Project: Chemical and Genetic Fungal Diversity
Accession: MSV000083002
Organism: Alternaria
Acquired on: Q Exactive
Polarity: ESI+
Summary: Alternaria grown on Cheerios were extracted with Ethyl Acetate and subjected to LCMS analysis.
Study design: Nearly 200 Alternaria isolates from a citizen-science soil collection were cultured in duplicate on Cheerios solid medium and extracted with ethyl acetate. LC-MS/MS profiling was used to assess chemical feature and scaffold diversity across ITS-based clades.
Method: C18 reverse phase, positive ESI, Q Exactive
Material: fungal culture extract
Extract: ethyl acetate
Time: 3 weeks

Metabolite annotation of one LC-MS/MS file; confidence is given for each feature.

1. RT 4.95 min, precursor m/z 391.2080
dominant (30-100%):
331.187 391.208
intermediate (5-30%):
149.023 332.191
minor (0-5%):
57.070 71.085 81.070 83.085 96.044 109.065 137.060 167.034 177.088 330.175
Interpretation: Likely formula C20H32O6 ([M+Na]+, ion C20H32NaO6+).
Fragment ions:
  71.085 C5H11+
  83.085 C6H11+
  109.065 C7H9O+
  137.060 C8H9O2+
  149.023 C8H5O3+
  167.034 C8H7O4+
  331.187 C18H28NaO4+ (loss of C2H4O2)
  391.208 C20H32NaO6+ (precursor)

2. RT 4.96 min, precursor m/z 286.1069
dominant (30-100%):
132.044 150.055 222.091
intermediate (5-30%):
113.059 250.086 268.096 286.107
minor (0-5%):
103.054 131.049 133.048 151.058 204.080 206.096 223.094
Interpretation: Likely formula C16H15NO4 ([M+H]+, ion C16H16NO4+). Class: Benzene and substituted derivatives.
Fragment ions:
  113.059 C6H9O2+
  132.044 C8H6NO+
  150.055 C8H8NO2+
  222.091 C15H12NO+ (loss of CH2O2 + H2O)
  250.086 C16H12NO2+ (loss of 2 H2O)
  268.096 C16H14NO3+ (loss of H2O)
  286.107 C16H16NO4+ (precursor)
Ranked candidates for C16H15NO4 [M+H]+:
  O=C(O)c1ccccc1NCC(C(=O)O)c1ccccc1 (in silico) 0.19
  something else 0.81

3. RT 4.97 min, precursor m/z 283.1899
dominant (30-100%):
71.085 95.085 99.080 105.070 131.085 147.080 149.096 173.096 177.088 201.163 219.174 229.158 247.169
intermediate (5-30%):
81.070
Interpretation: The ion is C16H27O4+.
Fragment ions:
  71.085 C5H11+
  81.070 C6H9+
  95.085 C7H11+
  99.080 C6H11O+
  105.070 C8H9+
  131.085 C10H11+
  147.080 C10H11O+
  149.096 C10H13O+
  201.163 C15H21+ (loss of CH6O4)
  219.174 C15H23O+ (loss of CH2O2 + H2O)
  229.158 C16H21O+ (loss of 3 H2O)
  247.169 C16H23O2+ (loss of 2 H2O)

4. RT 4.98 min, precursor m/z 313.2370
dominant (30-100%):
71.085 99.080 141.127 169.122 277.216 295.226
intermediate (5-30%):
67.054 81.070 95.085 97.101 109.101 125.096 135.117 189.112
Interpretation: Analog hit: FA 18:2;O | [M+H]+ | delta +15.9949 | +O. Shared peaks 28, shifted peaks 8. Formula C18H32O4, [M+H]+. The link is tentative.
Fragment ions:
  67.054 C5H7+
  71.085 C5H11+
  81.070 C6H9+
  95.085 C7H11+
  97.101 C7H13+
  99.080 C6H11O+
  109.101 C8H13+
  125.096 C8H13O+
  135.117 C10H15+
  169.122 C10H17O2+
  277.216 C18H29O2+ (loss of 2 H2O)
  295.226 C18H31O3+ (loss of H2O)

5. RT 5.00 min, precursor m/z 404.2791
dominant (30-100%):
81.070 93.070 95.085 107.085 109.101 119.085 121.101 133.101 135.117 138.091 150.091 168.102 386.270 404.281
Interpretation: The ion is C24H38NO4+.
Fragment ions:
  81.070 C6H9+
  93.070 C7H9+
  95.085 C7H11+
  107.085 C8H11+
  109.101 C8H13+
  119.085 C9H11+
  133.101 C10H13+
  135.117 C10H15+
  138.091 C8H12NO+
  150.091 C9H12NO+
  168.102 C9H14NO2+
  404.281 C24H38NO4+ (precursor)

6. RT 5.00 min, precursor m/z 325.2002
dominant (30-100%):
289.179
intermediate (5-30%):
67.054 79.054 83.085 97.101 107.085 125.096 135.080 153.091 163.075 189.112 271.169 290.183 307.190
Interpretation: Likely formula C18H28O5 ([M+H]+, ion C18H29O5+).
Fragment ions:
  67.054 C5H7+
  79.054 C6H7+
  83.085 C6H11+
  97.101 C7H13+
  107.085 C8H11+
  125.096 C8H13O+
  135.080 C9H11O+
  153.091 C9H13O2+
  163.075 C10H11O2+
  189.112 C9H17O4+
  271.169 C18H23O2+ (loss of 3 H2O)
  289.179 C18H25O3+ (loss of 2 H2O)
  307.190 C18H27O4+ (loss of H2O)

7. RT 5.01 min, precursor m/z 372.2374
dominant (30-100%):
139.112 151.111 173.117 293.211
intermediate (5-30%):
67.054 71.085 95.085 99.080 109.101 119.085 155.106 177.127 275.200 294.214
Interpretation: The ion is C19H34NO6+. Another ion of the same compound would help confirm this.
Fragment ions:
  67.054 C5H7+
  71.085 C5H11+
  95.085 C7H11+
  99.080 C6H11O+
  109.101 C8H13+
  119.085 C9H11+
  139.112 C9H15O+
  151.111 C10H15O+
  155.106 C9H15O2+
  173.117 C9H17O3+
  177.127 C12H17O+
  275.200 C18H27O2+ (loss of CH7NO4)
  293.211 C18H29O3+ (loss of CH5NO3)

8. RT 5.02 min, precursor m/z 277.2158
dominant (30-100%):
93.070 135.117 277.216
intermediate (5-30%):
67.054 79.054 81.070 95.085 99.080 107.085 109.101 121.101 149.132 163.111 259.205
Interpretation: The ion is C18H29O2+.
Fragment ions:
  67.054 C5H7+
  79.054 C6H7+
  81.070 C6H9+
  93.070 C7H9+
  95.085 C7H11+
  99.080 C6H11O+
  107.085 C8H11+
  109.101 C8H13+
  135.117 C10H15+
  149.132 C11H17+
  163.111 C11H15O+
  259.205 C18H27O+ (loss of H2O)
  277.216 C18H29O2+ (precursor)

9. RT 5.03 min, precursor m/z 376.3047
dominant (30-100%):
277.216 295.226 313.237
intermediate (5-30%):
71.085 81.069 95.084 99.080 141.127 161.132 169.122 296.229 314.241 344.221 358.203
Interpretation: Likely formula C20H38O5 ([M+NH4]+, ion C20H42NO5+). Class: Fatty Acyls.
Fragment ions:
  71.085 C5H11+
  81.069 C6H9+
  99.080 C6H11O+
  141.127 C9H17O+
  161.132 C12H17+
  169.122 C10H17O2+
  277.216 C18H29O2+ (loss of C2H13NO3)
  295.226 C18H31O3+ (loss of C2H11NO2)
  313.237 C18H33O4+ (loss of C2H9NO)

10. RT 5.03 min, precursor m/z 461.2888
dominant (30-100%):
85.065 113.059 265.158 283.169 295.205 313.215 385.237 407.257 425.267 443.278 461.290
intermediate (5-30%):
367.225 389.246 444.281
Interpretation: The ion is C27H41O6+.
Fragment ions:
  85.065 C5H9O+
  113.059 C6H9O2+
  283.169 C19H23O2+
  295.205 C21H27O+
  313.215 C21H29O2+
  367.225 C24H31O3+ (loss of C3H10O3)
  385.237 C24H33O4+ (loss of C3H8O2)
  389.246 C27H33O2+ (loss of H8O4)
  407.257 C27H35O3+ (loss of 3 H2O)
  425.267 C27H37O4+ (loss of 2 H2O)
  443.278 C27H39O5+ (loss of H2O)
  461.290 C27H41O6+ (precursor)

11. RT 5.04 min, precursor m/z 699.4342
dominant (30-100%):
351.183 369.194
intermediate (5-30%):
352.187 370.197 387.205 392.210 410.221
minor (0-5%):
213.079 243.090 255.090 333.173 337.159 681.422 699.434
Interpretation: Not annotated.

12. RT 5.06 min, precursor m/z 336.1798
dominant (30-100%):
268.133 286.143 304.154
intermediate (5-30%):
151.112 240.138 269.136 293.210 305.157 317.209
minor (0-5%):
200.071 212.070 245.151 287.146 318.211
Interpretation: Likely formula C18H25NO5 ([M+H]+, ion C18H26NO5+).
Fragment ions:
  151.112 C10H15O+
  240.138 C16H18NO+ (loss of C2H8O4)
  268.133 C17H18NO2+ (loss of CH8O3)
  286.143 C17H20NO3+ (loss of CH6O2)
  304.154 C17H22NO4+ (loss of CH4O)
Ranked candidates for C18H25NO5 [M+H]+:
  COc1c2c(nc3occc13)C(CCC(C)(C)O)(OC)C(O)CC2 0.29
  something else 0.71

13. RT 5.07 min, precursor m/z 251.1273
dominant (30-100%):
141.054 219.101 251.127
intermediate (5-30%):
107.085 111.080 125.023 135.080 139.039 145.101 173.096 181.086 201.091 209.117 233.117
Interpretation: Likely formula C14H18O4 ([M+H]+, ion C14H19O4+). Class: Pyrans.
Fragment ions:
  107.085 C8H11+
  111.080 C7H11O+
  125.023 C6H5O3+
  135.080 C9H11O+
  139.039 C7H7O3+
  141.054 C7H9O3+
  145.101 C11H13+
  173.096 C12H13O+ (loss of C2H6O3)
  181.086 C10H13O3+ (loss of C4H6O)
  201.091 C13H13O2+ (loss of CH6O2)
  209.117 C12H17O3+ (loss of C2H2O)
  219.101 C13H15O3+ (loss of CH4O)
  233.117 C14H17O3+ (loss of H2O)
  251.127 C14H19O4+ (precursor)
Ranked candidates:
  CC=C(C)C1OC1(C)c1cc(OC)c(C)c(=O)o1 as [M+H]+ (in silico) 0.09
  COc1cc(C(C)(O)C=C(C)C(C)O)oc(=O)c1C as [M+H-H2O]+ 0.03
  something else 0.88

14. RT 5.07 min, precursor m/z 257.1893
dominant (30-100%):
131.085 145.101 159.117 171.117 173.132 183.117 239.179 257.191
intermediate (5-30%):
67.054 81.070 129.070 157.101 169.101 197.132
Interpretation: The ion is C18H25O+.
Fragment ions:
  67.054 C5H7+
  81.070 C6H9+
  129.070 C10H9+
  131.085 C10H11+
  145.101 C11H13+
  157.101 C12H13+
  159.117 C12H15+ (loss of C6H10O)
  169.101 C13H13+ (loss of C5H12O)
  171.117 C13H15+ (loss of C5H10O)
  173.132 C13H17+ (loss of C5H8O)
  183.117 C14H15+ (loss of C4H10O)
  197.132 C15H17+ (loss of C3H8O)
  239.179 C18H23+ (loss of H2O)
  257.191 C18H25O+ (precursor)

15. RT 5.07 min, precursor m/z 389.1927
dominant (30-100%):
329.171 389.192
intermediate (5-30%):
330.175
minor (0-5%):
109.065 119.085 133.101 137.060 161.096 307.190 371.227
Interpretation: Likely formula C20H30O6 ([M+Na]+, ion C20H30NaO6+).
Fragment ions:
  137.060 C8H9O2+
  329.171 C18H26NaO4+ (loss of C2H4O2)
  389.192 C20H30NaO6+ (precursor)
Ranked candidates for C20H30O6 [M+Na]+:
  CC=CC(CC1C(=O)C=CC1(O)CCCCCCCC(=O)O)OC(C)=O 0.19
  CCC1=C(COC(C)=O)C(=O)C(C)(C=C(C)C(OC(C)=O)C(C)CC)O1 0.10
  something else 0.71

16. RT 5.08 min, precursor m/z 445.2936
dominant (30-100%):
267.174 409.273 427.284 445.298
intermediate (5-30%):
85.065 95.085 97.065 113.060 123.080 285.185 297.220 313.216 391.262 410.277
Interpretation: Unknown.

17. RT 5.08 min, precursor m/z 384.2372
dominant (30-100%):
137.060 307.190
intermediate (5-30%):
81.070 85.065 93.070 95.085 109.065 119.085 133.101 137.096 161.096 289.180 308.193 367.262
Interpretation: Likely formula C20H30O6 ([M+NH4]+, ion C20H34NO6+).
Fragment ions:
  81.070 C6H9+
  85.065 C5H9O+
  93.070 C7H9+
  95.085 C7H11+
  109.065 C7H9O+
  119.085 C9H11+
  133.101 C10H13+
  137.060 C8H9O2+
  137.096 C9H13O+
  161.096 C11H13O+
  289.180 C18H25O3+ (loss of C2H9NO3)
  307.190 C18H27O4+ (loss of C2H7NO2)

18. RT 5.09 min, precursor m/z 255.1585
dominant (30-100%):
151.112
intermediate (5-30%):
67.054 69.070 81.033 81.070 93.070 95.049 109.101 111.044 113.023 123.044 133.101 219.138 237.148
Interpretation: The ion is C14H23O4+.
Fragment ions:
  67.054 C5H7+
  69.070 C5H9+
  81.033 C5H5O+
  81.070 C6H9+
  93.070 C7H9+
  95.049 C6H7O+
  109.101 C8H13+
  111.044 C6H7O2+
  113.023 C5H5O3+
  123.044 C7H7O2+
  133.101 C10H13+
  151.112 C10H15O+
  219.138 C14H19O2+ (loss of 2 H2O)
  237.148 C14H21O3+ (loss of H2O)

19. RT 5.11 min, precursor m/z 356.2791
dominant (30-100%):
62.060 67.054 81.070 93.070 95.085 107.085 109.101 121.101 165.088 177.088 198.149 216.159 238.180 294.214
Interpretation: Likely formula C20H37NO4 ([M+H]+, ion C20H38NO4+).
Fragment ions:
  62.060 C2H8NO+
  67.054 C5H7+
  81.070 C6H9+
  93.070 C7H9+
  95.085 C7H11+
  107.085 C8H11+
  109.101 C8H13+
  198.149 C11H20NO2+
  216.159 C11H22NO3+
  238.180 C14H24NO2+

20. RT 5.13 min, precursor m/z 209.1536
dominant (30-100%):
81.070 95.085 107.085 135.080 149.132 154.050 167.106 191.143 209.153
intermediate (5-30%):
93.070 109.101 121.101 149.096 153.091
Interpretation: The ion is C13H21O2+.
Fragment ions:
  81.070 C6H9+
  93.070 C7H9+
  95.085 C7H11+
  107.085 C8H11+
  109.101 C8H13+
  135.080 C9H11O+ (loss of C4H10O)
  149.096 C10H13O+ (loss of C3H8O)
  149.132 C11H17+ (loss of C2H4O2)
  153.091 C9H13O2+ (loss of C4H8)
  167.106 C10H15O2+ (loss of C3H6)
  191.143 C13H19O+ (loss of H2O)
  209.153 C13H21O2+ (precursor)

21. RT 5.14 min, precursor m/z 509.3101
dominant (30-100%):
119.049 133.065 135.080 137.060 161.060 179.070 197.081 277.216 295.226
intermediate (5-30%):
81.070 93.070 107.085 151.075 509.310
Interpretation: Tentative composition C28H45O8+.
Fragment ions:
  81.070 C6H9+
  93.070 C7H9+
  107.085 C8H11+
  119.049 C8H7O+
  133.065 C9H9O+
  135.080 C9H11O+
  137.060 C8H9O2+
  151.075 C9H11O2+
  161.060 C10H9O2+
  179.070 C10H11O3+
  197.081 C10H13O4+
  277.216 C18H29O2+
  295.226 C18H31O3+
  509.310 C28H45O8+ (precursor)

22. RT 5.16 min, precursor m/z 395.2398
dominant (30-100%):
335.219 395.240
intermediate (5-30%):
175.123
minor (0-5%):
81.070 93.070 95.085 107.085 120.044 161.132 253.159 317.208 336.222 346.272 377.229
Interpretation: Likely formula C20H36O6 ([M+Na]+, ion C20H36NaO6+). Class: Fatty Acyls.
Fragment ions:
  317.208 C18H30NaO3+ (loss of C2H6O3)
  335.219 C18H32NaO4+ (loss of C2H4O2)
  395.240 C20H36NaO6+ (precursor)

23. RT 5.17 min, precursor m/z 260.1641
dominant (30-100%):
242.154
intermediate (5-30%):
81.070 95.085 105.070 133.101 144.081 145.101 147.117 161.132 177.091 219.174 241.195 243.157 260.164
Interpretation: The ion is C16H22NO2+.
Fragment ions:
  81.070 C6H9+
  95.085 C7H11+
  105.070 C8H9+
  133.101 C10H13+
  144.081 C10H10N+
  145.101 C11H13+
  147.117 C11H15+
  161.132 C12H17+ (loss of C4H5NO2)
  177.091 C11H13O2+ (loss of C5H9N)
  242.154 C16H20NO+ (loss of H2O)
  260.164 C16H22NO2+ (precursor)

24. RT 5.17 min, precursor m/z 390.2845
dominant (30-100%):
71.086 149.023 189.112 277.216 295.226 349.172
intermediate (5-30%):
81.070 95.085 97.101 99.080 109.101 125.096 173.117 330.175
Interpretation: Likely formula C20H36O6 ([M+NH4]+, ion C20H40NO6+).
Fragment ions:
  71.086 C5H11+
  81.070 C6H9+
  95.085 C7H11+
  97.101 C7H13+
  99.080 C6H11O+
  109.101 C8H13+
  125.096 C8H13O+
  149.023 C8H5O3+
  173.117 C9H17O3+
  189.112 C9H17O4+
  277.216 C18H29O2+
  295.226 C18H31O3+ (loss of C2H9NO3)

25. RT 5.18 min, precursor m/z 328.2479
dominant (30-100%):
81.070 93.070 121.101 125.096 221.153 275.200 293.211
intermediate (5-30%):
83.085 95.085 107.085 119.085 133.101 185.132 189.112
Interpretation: Likely formula C18H30O4 ([M+NH4]+, ion C18H34NO4+).
Fragment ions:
  81.070 C6H9+
  83.085 C6H11+
  93.070 C7H9+
  95.085 C7H11+
  107.085 C8H11+
  119.085 C9H11+
  125.096 C8H13O+
  133.101 C10H13+
  189.112 C9H17O4+
  275.200 C18H27O2+ (loss of 2 H2O + NH3)
  293.211 C18H29O3+ (loss of H2O + NH3)

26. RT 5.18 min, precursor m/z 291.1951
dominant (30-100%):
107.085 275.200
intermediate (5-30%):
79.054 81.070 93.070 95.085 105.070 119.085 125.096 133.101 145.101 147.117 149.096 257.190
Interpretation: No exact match. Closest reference: FA 18:2;O3 ([M+H-2H2O]+ 293.2111), shifted by -2.0157 (-H2). 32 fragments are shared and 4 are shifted. That gives C18H27O3+. The link is tentative.
Fragment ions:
  79.054 C6H7+
  81.070 C6H9+
  93.070 C7H9+
  95.085 C7H11+
  105.070 C8H9+
  107.085 C8H11+
  119.085 C9H11+
  125.096 C8H13O+
  133.101 C10H13+
  145.101 C11H13+
  147.117 C11H15+
  149.096 C10H13O+

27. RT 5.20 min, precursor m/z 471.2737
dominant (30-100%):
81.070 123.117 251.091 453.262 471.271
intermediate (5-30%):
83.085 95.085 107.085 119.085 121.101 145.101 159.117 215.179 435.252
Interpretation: The ion is C28H39O6+.
Fragment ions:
  81.070 C6H9+
  83.085 C6H11+
  95.085 C7H11+
  107.085 C8H11+
  119.085 C9H11+
  123.117 C9H15+
  145.101 C11H13+
  159.117 C12H15+
  215.179 C16H23+
  251.091 C13H15O5+
  435.252 C28H35O4+ (loss of 2 H2O)
  453.262 C28H37O5+ (loss of H2O)
  471.271 C28H39O6+ (precursor)

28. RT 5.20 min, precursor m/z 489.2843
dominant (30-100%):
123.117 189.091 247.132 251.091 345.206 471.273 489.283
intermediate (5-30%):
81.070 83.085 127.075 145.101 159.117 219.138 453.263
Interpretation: Tentative composition C28H41O7+.
Fragment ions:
  81.070 C6H9+
  83.085 C6H11+
  123.117 C9H15+
  127.075 C7H11O2+
  145.101 C11H13+
  159.117 C12H15+
  189.091 C12H13O2+
  219.138 C14H19O2+
  247.132 C15H19O3+
  251.091 C13H15O5+
  345.206 C21H29O4+
  453.263 C28H37O5+ (loss of 2 H2O)
  471.273 C28H39O6+ (loss of H2O)
  489.283 C28H41O7+ (precursor)

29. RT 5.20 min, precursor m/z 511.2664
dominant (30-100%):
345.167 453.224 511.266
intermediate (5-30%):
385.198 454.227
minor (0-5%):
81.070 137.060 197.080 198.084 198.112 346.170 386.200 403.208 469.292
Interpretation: Likely formula C28H40O7 ([M+Na]+, ion C28H40NaO7+).
Fragment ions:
  345.167 C18H26NaO5+
  385.198 C21H30NaO5+
  403.208 C21H32NaO6+
  453.224 C25H34NaO6+ (loss of C3H6O)
  511.266 C28H40NaO7+ (precursor)

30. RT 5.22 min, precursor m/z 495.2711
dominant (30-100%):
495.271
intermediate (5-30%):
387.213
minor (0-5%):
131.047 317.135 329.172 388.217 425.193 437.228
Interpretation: Likely formula C28H40O6 ([M+Na]+, ion C28H40NaO6+).
Fragment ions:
  317.135 C16H22NaO5+
  329.172 C18H26NaO4+
  387.213 C21H32NaO5+
  425.193 C23H30NaO6+ (loss of C5H10)
  437.228 C25H34NaO5+ (loss of C3H6O)
  495.271 C28H40NaO6+ (precursor)
